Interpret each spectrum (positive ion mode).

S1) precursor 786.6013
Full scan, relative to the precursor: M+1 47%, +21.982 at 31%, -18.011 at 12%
184.0734|100(C5H15NO4P+)  86.0970|5(C5H12N+)  390.6965|3  515.5159|3  702.7686|2  391.3727|2  102.1285|2  300.9052|2  112.8746|2  319.1442|2  172.1062|2  429.7314|2  319.9135|2  368.0721|2
Annotation: Lipid: PC 36:2 (C44H84NO8P, [M+H]+). Sum composition; the individual chains are not resolved. RT = 4.5 min CE 30.

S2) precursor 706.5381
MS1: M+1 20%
184.0735|100(C5H15NO4P+)  102.1283|51(C6H16N+)  86.0972|6(C5H12N+)  97.0653|6(C6H9O+)  88.1127|5(C5H14N+)  346.7348|5  599.7227|5  69.0341|4(C4H5O+)  99.0444|4(C5H7O2+)  407.8429|4  465.9740|4  218.8775|4  55.8976|4  185.0771|4  81.8812|4
Annotation: [M+H]+ of PC 30:0, C38H76NO8P (rule-based lipid annotation). RT = 4.5 min CE 30.

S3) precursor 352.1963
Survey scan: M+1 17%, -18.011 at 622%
74.0972|100  102.1282|82  97.0653|69(C6H9O+)  101.0602|64(C5H9O2+)  88.1126|45  131.0704|39(C6H11O3+)  113.0601|37(C6H9O2+)  95.0861|37(C7H11+)  60.0816|31  99.0446|29(C5H7O2+)  59.0500|16(C3H7O+)  69.0707|14(C5H9+)  57.0343|12(C3H5O+)  123.0807|12(C8H11O+)  109.0653|12(C7H9O+)  55.0551|11(C4H7+)  85.0654|10(C5H9O+)  93.0704|10(C7H9+)
Annotation: Best ion formula, uncertain: C15H30NO8+. RT = 4.5 min CE 30.

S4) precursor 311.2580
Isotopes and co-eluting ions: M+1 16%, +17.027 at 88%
95.0861|100(C7H11+)  109.1016|92(C8H13+)  81.0706|87(C6H9+)  169.1225|85(C10H17O2+)  127.1120|76(C8H15O+)  57.0708|61(C4H9+)  67.0550|51(C5H7+)  123.1171|50(C9H15+)  279.2325|41(C18H31O2+ loss of CH4O)  135.1169|32(C10H15+)  69.0708|26(C5H9+)  83.0862|24(C6H11+)  121.1015|23(C9H13+)  93.0705|20(C7H9+)  97.1017|19(C7H13+)  137.1328|19(C10H17+)  155.1433|19(C10H19O+)  123.0805|18(C8H11O+)
Annotation: Ion formula C19H35O3+; adduct and structure open. Likely class: Fatty Acyls. RT = 4.6 min CE 30.

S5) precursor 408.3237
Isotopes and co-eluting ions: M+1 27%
408.3239|100(precursor)  86.0971|64(C5H12N+)  125.0001|62(C2H6O4P+)  184.0735|49(C5H15NO4P+)  60.0816|23(C3H10N+)  102.1282|23(C6H16N+)  97.0653|8(C6H9O+)  88.1127|6(C5H14N+)  74.0972|5(C4H12N+)  99.0446|5  101.0602|4  113.0601|3  85.1018|3(C6H13+)  115.0758|3  109.0653|2  57.0344|2  57.0707|2  59.0500|2
Annotation: Ion formula C21H47NO4P+; adduct and structure open. RT = 4.6 min CE 30.

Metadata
Species: Homo sapiens
Instrument: Thermo Q Exactive Orbitrap
Preparation in this study: Cells scraped, lipids extracted with methanol/MTBE/water, upper phase dried; reversed-phase C18 LC on Thermo Q Exactive Orbitrap with positive/negative polarity switching.
Material: pancreatic cancer cells
Strain: MiaPaCa-2
Extract: methanol/MTBE/water lipid extraction (upper MTBE phase)
This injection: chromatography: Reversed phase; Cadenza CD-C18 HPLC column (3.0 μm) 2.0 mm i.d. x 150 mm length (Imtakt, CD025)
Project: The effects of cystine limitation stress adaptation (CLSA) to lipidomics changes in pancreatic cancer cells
